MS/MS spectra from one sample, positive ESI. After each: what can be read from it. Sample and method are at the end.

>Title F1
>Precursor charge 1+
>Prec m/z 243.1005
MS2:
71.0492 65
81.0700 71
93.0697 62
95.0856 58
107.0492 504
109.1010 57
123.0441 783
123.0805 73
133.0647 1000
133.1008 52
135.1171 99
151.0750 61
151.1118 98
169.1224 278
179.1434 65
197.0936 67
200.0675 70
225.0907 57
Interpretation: Ion formula C15H15O3+; adduct and structure open. Class: Isoflavonoids. Elutes at 233 s.
Peak formulas, by exact mass: 71.0492 C4H7O+ (C11H8O2 lost) | 81.0700 C6H9+ (C9H6O3 lost) | 93.0697 C7H9+ (C8H6O3 lost) | 95.0856 C7H11+ (C8H4O3 lost) | 107.0492 C7H7O+ (C8H8O2 lost) | 123.0441 C7H7O2+ (C8H8O lost) | 123.0805 C8H11O+ (C7H4O2 lost) | 133.0647 C9H9O+ (C6H6O2 lost) | 151.0750 C9H11O2+ (C6H4O lost) | 225.0907 C15H13O2+ (H2O lost)

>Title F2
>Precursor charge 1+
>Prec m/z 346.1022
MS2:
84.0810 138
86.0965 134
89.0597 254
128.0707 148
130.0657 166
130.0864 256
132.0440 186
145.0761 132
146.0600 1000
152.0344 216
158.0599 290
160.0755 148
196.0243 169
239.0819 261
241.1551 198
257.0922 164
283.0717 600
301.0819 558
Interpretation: Ion formula C16H16N3O6+; adduct and structure open. Elutes at 174 s.
Peak formulas, by exact mass: 84.0810 C5H10N+ | 89.0597 C4H9O2+ | 128.0707 C6H10NO2+ | 130.0657 C9H8N+ | 132.0440 C8H6NO+ | 145.0761 C9H9N2+ | 146.0600 C9H8NO+ | 152.0344 C7H6NO3+ (C9H10N2O3 lost) | 158.0599 C10H8NO+ (C6H8N2O5 lost) | 160.0755 C10H10NO+ (C6H6N2O5 lost) | 196.0243 C8H6NO5+ (C8H10N2O lost) | 239.0819 C14H11N2O2+ (C2H5NO4 lost) | 257.0922 C14H13N2O3+ (C2H3NO3 lost) | 283.0717 C15H11N2O4+ (CH5NO2 lost) | 301.0819 C15H13N2O5+ (CH3NO lost)

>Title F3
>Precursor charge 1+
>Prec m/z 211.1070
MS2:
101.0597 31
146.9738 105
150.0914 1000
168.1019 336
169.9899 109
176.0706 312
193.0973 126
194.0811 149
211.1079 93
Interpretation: Likely formula C10H14N2O3 ([M+H]+, ion C10H15N2O3+). Elutes at 178 s.
Peak formulas, by exact mass: 150.0914 C9H12NO+ (CH3NO2 lost) | 168.1019 C9H14NO2+ (HNCO lost) | 176.0706 C10H10NO2+ (H2O + NH3 lost) | 193.0973 C10H13N2O2+ (H2O lost) | 194.0811 C10H12NO3+ (NH3 lost) | 211.1079 precursor
Possible structures for C10H14N2O3 [M+H]+ (probability): NC(=O)c1ccn(CCCCC(=O)O)c1 (in silico) (10%) | none of these (90%)

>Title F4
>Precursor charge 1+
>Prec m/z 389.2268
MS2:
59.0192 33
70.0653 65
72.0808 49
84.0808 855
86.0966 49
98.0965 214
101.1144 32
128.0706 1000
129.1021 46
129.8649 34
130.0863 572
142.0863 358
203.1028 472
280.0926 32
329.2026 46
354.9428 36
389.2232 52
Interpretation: Likely formula C18H32N2O7 ([M+H]+, ion C18H33N2O7+). Class: Carboxylic acids and derivatives. Elutes at 167 s.
Peak formulas, by exact mass: 70.0653 C4H8N+ | 72.0808 C4H10N+ | 84.0808 C5H10N+ | 86.0966 C5H12N+ | 98.0965 C6H12N+ | 128.0706 C6H10NO2+ | 129.1021 C6H13N2O+ | 130.0863 C6H12NO2+ | 142.0863 C7H12NO2+ | 203.1028 C8H15N2O4+ (C10H18O3 lost)

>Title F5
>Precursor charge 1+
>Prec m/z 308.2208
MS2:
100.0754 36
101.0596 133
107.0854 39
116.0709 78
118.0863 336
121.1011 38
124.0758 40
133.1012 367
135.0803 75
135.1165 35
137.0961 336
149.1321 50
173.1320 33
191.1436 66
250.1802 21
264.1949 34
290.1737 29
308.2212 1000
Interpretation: Likely formula C18H29NO3 ([M+H]+, ion C18H30NO3+). Elutes at 203 s.
Peak formulas, by exact mass: 100.0754 C5H10NO+ | 101.0596 C5H9O2+ | 107.0854 C8H11+ | 116.0709 C5H10NO2+ (C13H20O lost) | 118.0863 C5H12NO2+ (C13H18O lost) | 121.1011 C9H13+ (C9H17NO3 lost) | 124.0758 C7H10NO+ (C11H20O2 lost) | 133.1012 C10H13+ (C8H17NO3 lost) | 135.0803 C9H11O+ (C9H19NO2 lost) | 135.1165 C10H15+ (C8H15NO3 lost) | 137.0961 C9H13O+ (C9H17NO2 lost) | 149.1321 C11H17+ (C7H13NO3 lost) | 173.1320 C13H17+ (C5H13NO3 lost) | 191.1436 C13H19O+ (C5H11NO2 lost) | 250.1802 C15H24NO2+ (C3H6O lost) | 264.1949 C16H26NO2+ (C2H4O lost) | 308.2212 precursor

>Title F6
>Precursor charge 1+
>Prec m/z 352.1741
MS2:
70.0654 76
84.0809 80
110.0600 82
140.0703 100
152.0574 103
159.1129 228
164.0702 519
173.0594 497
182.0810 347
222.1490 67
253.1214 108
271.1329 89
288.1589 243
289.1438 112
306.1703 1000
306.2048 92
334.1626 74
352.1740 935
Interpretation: Likely formula C18H25NO6 ([M+H]+, ion C18H26NO6+). Elutes at 188 s.
Peak formulas, by exact mass: 70.0654 C4H8N+ | 84.0809 C5H10N+ | 110.0600 C6H8NO+ | 140.0703 C7H10NO2+ | 164.0702 C9H10NO2+ (C9H16O4 lost) | 173.0594 C11H9O2+ (C7H17NO4 lost) | 182.0810 C9H12NO3+ (C9H14O3 lost) | 222.1490 C13H20NO2+ (C5H6O4 lost) | 253.1214 C17H17O2+ (CH9NO4 lost) | 271.1329 C17H19O3+ (CH7NO3 lost) | 288.1589 C17H22NO3+ (CH2O2 + H2O lost) | 289.1438 C17H21O4+ (CH5NO2 lost) | 306.1703 C17H24NO4+ (CH2O2 lost) | 352.1740 precursor
Possible structures for C18H25NO6 [M+H]+ (probability): O=C(O)CCCCCCCC(=O)NC(Cc1ccc(O)cc1)C(=O)O (in silico) (18%) | Demethyl-harzianic acid, CCCC=CC=CC(O)=C1C(=O)NC(CC(O)(C(=O)O)C(C)C)C1=O (4%) | none of these (78%)

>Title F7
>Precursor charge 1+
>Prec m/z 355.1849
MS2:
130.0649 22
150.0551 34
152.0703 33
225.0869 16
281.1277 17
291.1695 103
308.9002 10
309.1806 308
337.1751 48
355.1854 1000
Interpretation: Likely formula C17H26N2O6 ([M+H]+, ion C17H27N2O6+). Class: Carboxylic acids and derivatives. Elutes at 193 s.
Peak formulas, by exact mass: 130.0649 C9H8N+ | 150.0551 C8H8NO2+ | 152.0703 C8H10NO2+ | 225.0869 C10H13N2O4+ (C7H14O2 lost) | 291.1695 C16H23N2O3+ (CH2O2 + H2O lost) | 309.1806 C16H25N2O4+ (CH2O2 lost) | 337.1751 C17H25N2O5+ (H2O lost) | 355.1854 precursor

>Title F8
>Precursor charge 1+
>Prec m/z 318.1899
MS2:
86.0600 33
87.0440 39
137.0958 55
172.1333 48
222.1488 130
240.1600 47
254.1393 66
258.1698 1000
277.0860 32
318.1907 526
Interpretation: Likely formula C15H27NO6 ([M+H]+, ion C15H28NO6+). Class: Carboxylic acids and derivatives. Elutes at 183 s.
Peak formulas, by exact mass: 137.0958 C9H13O+ (C6H15NO5 lost) | 172.1333 C9H18NO2+ (C6H10O4 lost) | 222.1488 C13H20NO2+ (C2H8O4 lost) | 240.1600 C13H22NO3+ (C2H6O3 lost) | 254.1393 C13H20NO4+ (C2H8O2 lost) | 258.1698 C13H24NO4+ (C2H4O2 lost) | 318.1907 precursor

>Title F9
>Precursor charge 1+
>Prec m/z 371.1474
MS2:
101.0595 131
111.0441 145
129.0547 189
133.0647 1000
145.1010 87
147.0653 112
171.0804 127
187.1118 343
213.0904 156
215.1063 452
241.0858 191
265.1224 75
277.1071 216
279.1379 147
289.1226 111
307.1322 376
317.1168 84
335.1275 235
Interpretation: Precursor ion composition C21H23O6+; no structure assigned. Elutes at 230 s.
Peak formulas, by exact mass: 101.0595 C5H9O2+ | 111.0441 C6H7O2+ | 129.0547 C6H9O3+ | 133.0647 C9H9O+ | 145.1010 C11H13+ | 147.0653 C6H11O4+ | 171.0804 C12H11O+ | 187.1118 C13H15O+ (C8H8O5 lost) | 213.0904 C14H13O2+ (C7H10O4 lost) | 215.1063 C14H15O2+ (C7H8O4 lost) | 241.0858 C15H13O3+ (C6H10O3 lost) | 265.1224 C18H17O2+ (C3H6O4 lost) | 277.1071 C15H17O5+ (C6H6O lost) | 279.1379 C19H19O2+ (C2H4O4 lost) | 289.1226 C20H17O2+ (CH6O4 lost) | 307.1322 C20H19O3+ (CH2O2 + H2O lost) | 317.1168 C21H17O3+ (3 H2O lost) | 335.1275 C21H19O4+ (2 H2O lost)

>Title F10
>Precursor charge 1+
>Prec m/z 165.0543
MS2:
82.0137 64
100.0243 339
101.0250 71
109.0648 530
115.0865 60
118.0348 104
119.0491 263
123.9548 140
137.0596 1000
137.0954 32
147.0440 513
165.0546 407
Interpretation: Ion formula C9H9O3+; adduct and structure open. Elutes at 166 s.
Peak formulas, by exact mass: 109.0648 C7H9O+ (C2O2 lost) | 119.0491 C8H7O+ (CH2O2 lost) | 137.0596 C8H9O2+ (CO lost) | 147.0440 C9H7O2+ (H2O lost) | 165.0546 precursor

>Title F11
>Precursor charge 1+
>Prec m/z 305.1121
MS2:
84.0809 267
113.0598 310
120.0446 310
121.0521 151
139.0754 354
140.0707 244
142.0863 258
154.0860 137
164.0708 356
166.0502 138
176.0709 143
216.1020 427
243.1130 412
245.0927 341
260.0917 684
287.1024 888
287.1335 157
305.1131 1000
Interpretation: Ion formula C15H17N2O5+; adduct and structure open. Elutes at 175 s.
Peak formulas, by exact mass: 84.0809 C5H10N+ | 113.0598 C6H9O2+ (C9H8N2O3 lost) | 120.0446 C7H6NO+ (C8H11NO4 lost) | 121.0521 C7H7NO+• | 139.0754 C8H11O2+ (C7H6N2O3 lost) | 140.0707 C7H10NO2+ (C8H7NO3 lost) | 142.0863 C7H12NO2+ (C8H5NO3 lost) | 154.0860 C8H12NO2+ (C7H5NO3 lost) | 164.0708 C9H10NO2+ (C6H7NO3 lost) | 166.0502 C8H8NO3+ (C7H9NO2 lost) | 176.0709 C10H10NO2+ (C5H7NO3 lost) | 216.1020 C13H14NO2+ (C2H3NO3 lost) | 243.1130 C14H15N2O2+ (CH2O3 lost) | 245.0927 C13H13N2O3+ (C2H4O2 lost) | 260.0917 C14H14NO4+ (CH3NO lost) | 287.1024 C15H15N2O4+ (H2O lost) | 305.1131 precursor

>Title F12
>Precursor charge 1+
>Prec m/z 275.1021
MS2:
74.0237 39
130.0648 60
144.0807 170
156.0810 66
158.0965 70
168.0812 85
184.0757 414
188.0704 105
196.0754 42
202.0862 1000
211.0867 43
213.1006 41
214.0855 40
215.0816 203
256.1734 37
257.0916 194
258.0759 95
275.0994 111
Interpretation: Best formula C14H14N2O4 as [M+H]+; not identified further. Elutes at 183 s.
Peak formulas, by exact mass: 130.0648 C9H8N+ (C5H7NO4 lost) | 144.0807 C10H10N+ (C4H5NO4 lost) | 156.0810 C11H10N+ (C3H5NO4 lost) | 158.0965 C11H12N+ (C3H3NO4 lost) | 168.0812 C12H10N+ (C2H5NO4 lost) | 184.0757 C12H10NO+ (C2H5NO3 lost) | 188.0704 C11H10NO2+ (C3H5NO2 lost) | 196.0754 C13H10NO+ (CH5NO3 lost) | 202.0862 C12H12NO2+ (C2H3NO2 lost) | 211.0867 C13H11N2O+ (CH2O2 + H2O lost) | 214.0855 C13H12NO2+ (CH3NO2 lost) | 215.0816 C12H11N2O2+ (C2H4O2 lost) | 257.0916 C14H13N2O3+ (H2O lost) | 258.0759 C14H12NO4+ (NH3 lost) | 275.0994 precursor

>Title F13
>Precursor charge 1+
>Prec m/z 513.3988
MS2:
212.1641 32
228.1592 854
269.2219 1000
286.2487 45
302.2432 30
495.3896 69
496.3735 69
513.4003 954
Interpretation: Likely formula C27H52N4O5 ([M+H]+, ion C27H53N4O5+). Class: Fatty Acyls. Elutes at 234 s.
Peak formulas, by exact mass: 228.1592 C12H22NO3+ | 269.2219 C15H29N2O2+ | 286.2487 C15H32N3O2+ | 495.3896 C27H51N4O4+ (H2O lost) | 496.3735 C27H50N3O5+ (NH3 lost) | 513.4003 precursor

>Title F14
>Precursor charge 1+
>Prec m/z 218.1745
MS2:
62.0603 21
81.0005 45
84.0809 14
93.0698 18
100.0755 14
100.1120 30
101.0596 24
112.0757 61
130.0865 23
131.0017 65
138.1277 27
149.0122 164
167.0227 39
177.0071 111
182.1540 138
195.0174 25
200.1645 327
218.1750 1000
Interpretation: Likely formula C11H23NO3 ([M+H]+, ion C11H24NO3+). Elutes at 173 s.
Peak formulas, by exact mass: 62.0603 C2H8NO+ (C9H16O2 lost) | 84.0809 C5H10N+ (C6H14O3 lost) | 93.0698 C7H9+ (C4H15NO3 lost) | 100.0755 C5H10NO+ (C6H14O2 lost) | 100.1120 C6H14N+ (C5H10O3 lost) | 101.0596 C5H9O2+ (C6H15NO lost) | 112.0757 C6H10NO+ (C5H14O2 lost) | 130.0865 C6H12NO2+ (C5H12O lost) | 138.1277 C9H16N+ (C2H8O3 lost) | 182.1540 C11H20NO+ (2 H2O lost) | 200.1645 C11H22NO2+ (H2O lost) | 218.1750 precursor
Possible structures for C11H23NO3 [M+H]+ (probability): 9-(2-hydroxyethylamino)nonanoic acid, O=C(O)CCCCCCCCNCCO (51%) | 8-(3-hydroxypropylamino)octanoic acid, O=C(O)CCCCCCCNCCCO (3%) | 11-(hydroxyamino)undecanoic acid, O=C(O)CCCCCCCCCCNO (3%) | none of these (43%)

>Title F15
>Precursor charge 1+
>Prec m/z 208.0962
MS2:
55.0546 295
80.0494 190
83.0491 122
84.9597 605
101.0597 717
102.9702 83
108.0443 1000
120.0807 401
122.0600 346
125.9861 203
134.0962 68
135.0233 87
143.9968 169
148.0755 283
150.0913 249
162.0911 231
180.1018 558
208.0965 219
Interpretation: Ion formula C11H14NO3+; adduct and structure open. Elutes at 202 s.
Peak formulas, by exact mass: 55.0546 C4H7+ (C7H7NO3 lost) | 80.0494 C5H6N+ (C6H8O3 lost) | 83.0491 C5H7O+ (C6H7NO2 lost) | 101.0597 C5H9O2+ (C6H5NO lost) | 108.0443 C6H6NO+ (C5H8O2 lost) | 120.0807 C8H10N+ (C3H4O3 lost) | 122.0600 C7H8NO+ (C4H6O2 lost) | 134.0962 C9H12N+ (C2H2O3 lost) | 148.0755 C9H10NO+ (C2H4O2 lost) | 150.0913 C9H12NO+ (C2H2O2 lost) | 162.0911 C10H12NO+ (CH2O2 lost) | 180.1018 C10H14NO2+ (CO lost) | 208.0965 precursor
Possible structures (probability): 5-[2-formyl-5-(hydroxymethyl)pyrrol-1-yl]pentanoic acid, O=Cc1ccc(CO)n1CCCCC(=O)O as [M+H-H2O]+ (in silico) (6%) | CC(C)C1C(=O)OCc2ccc(C=O)n21 as [M+H]+ (6%) | CC(CC(=O)O)Cn1c(C=O)ccc1CO as [M+H-H2O]+ (in silico) (3%) | none of these (85%)

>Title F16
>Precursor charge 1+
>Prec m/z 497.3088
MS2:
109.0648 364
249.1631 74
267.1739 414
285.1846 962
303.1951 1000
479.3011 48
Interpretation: Likely formula C27H44O8 ([M+H]+, ion C27H45O8+). Elutes at 219 s.
Peak formulas, by exact mass: 109.0648 C7H9O+ | 249.1631 C19H21+ | 267.1739 C19H23O+ | 303.1951 C19H27O3+ (C8H18O5 lost) | 479.3011 C27H43O7+ (H2O lost)

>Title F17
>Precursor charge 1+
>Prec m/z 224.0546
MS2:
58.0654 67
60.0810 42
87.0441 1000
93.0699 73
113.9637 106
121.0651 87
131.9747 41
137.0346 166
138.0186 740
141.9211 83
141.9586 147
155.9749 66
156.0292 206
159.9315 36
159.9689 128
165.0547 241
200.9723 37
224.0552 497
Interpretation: Ion formula C10H10NO5+; adduct and structure open. This ion alone may not settle the call. Elutes at 165 s.
Peak formulas, by exact mass: 87.0441 C4H7O2+ (C6H3NO3 lost) | 93.0699 C7H9+ (C3HNO5 lost) | 121.0651 C8H9O+ (C2HNO4 lost) | 138.0186 C6H4NO3+ (C4H6O2 lost) | 156.0292 C6H6NO4+ (C4H4O lost) | 165.0547 C9H9O3+ (CHNO2 lost) | 224.0552 precursor

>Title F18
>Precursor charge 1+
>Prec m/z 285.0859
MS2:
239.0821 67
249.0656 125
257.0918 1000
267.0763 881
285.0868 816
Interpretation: Likely formula C15H12N2O4 ([M+H]+, ion C15H13N2O4+). Elutes at 198 s.
Peak formulas, by exact mass: 239.0821 C14H11N2O2+ (CH2O2 lost) | 249.0656 C15H9N2O2+ (2 H2O lost) | 257.0918 C14H13N2O3+ (CO lost) | 267.0763 C15H11N2O3+ (H2O lost) | 285.0868 precursor
Possible structures for C15H12N2O4 [M+H]+ (probability): 1-(2-carboxyethyl)-3-carboxy-beta-carboline, O=C(O)CCc1nc(C(=O)O)cc2c1[nH]c1ccccc12 (48%) | none of these (52%)

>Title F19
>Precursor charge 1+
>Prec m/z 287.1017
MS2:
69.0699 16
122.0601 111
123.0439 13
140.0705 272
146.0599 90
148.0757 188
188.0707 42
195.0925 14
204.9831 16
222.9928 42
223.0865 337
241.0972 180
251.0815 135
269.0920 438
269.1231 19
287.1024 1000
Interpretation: Ion formula C15H15N2O4+; adduct and structure open. Elutes at 183 s.
Peak formulas, by exact mass: 122.0601 C7H8NO+ (C8H7NO3 lost) | 140.0705 C7H10NO2+ (C8H5NO2 lost) | 146.0599 C9H8NO+ (C6H7NO3 lost) | 148.0757 C9H10NO+ (C6H5NO3 lost) | 188.0707 C11H10NO2+ (C4H5NO2 lost) | 223.0865 C14H11N2O+ (CH2O2 + H2O lost) | 241.0972 C14H13N2O2+ (CH2O2 lost) | 251.0815 C15H11N2O2+ (2 H2O lost) | 269.0920 C15H13N2O3+ (H2O lost) | 287.1024 precursor

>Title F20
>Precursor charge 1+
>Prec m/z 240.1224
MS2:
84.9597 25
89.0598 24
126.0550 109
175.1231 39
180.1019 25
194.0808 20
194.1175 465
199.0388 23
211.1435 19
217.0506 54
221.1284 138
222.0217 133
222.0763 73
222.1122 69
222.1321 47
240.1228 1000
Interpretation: Likely formula C12H17NO4 ([M+H]+, ion C12H18NO4+). Elutes at 184 s.
Peak formulas, by exact mass: 89.0598 C4H9O2+ (C8H9NO2 lost) | 126.0550 C6H8NO2+ (C6H10O2 lost) | 180.1019 C10H14NO2+ (C2H4O2 lost) | 194.0808 C10H12NO3+ (C2H6O lost) | 194.1175 C11H16NO2+ (CH2O2 lost) | 222.1122 C12H16NO3+ (H2O lost) | 240.1228 precursor

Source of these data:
Sample origin: Equus quagga boehmi
Mass spectrometer: Q Exactive
Study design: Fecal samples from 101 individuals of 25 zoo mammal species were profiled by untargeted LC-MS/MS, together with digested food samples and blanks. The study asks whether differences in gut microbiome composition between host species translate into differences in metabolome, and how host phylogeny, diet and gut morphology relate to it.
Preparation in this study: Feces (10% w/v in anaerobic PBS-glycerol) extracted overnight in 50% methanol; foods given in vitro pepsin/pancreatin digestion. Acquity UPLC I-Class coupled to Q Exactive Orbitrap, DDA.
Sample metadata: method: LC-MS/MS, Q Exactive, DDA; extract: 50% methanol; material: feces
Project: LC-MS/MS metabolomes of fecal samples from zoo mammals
